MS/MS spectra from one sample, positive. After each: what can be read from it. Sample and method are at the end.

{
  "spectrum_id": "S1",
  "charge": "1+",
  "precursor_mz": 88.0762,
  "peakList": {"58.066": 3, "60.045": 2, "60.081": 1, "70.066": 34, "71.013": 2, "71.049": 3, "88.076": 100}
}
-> Likely formula C4H9NO ([M+H]+, ion C4H10NO+). tR 8.8 min.
Chance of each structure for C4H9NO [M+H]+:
2-(1-Aziridinyl)ethanol, OCCN1CC1: 0.25
none of these: 0.75

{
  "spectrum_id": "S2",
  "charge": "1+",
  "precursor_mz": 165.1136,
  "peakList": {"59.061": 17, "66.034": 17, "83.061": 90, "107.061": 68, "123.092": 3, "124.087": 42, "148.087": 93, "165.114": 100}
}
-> The ion is C8H13N4+. tR 9.0 min.

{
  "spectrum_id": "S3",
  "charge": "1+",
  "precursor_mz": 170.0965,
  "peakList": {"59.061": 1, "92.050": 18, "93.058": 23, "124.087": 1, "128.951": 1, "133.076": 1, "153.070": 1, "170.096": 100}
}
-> The ion is C12H12N+. Class: Benzene and substituted derivatives. tR 9.0 min.

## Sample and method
Instrument: Q Exactive Plus
Extract: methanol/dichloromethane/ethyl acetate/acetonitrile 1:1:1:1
Setting: city: Blue Springs
State: MO
Method: C18 reverse phase, positive mode, Q Exactive Plus
Material: backyard soil
Dataset: Universtiy of Oklahoma USA soils 2019
Tags: soil, citizen science
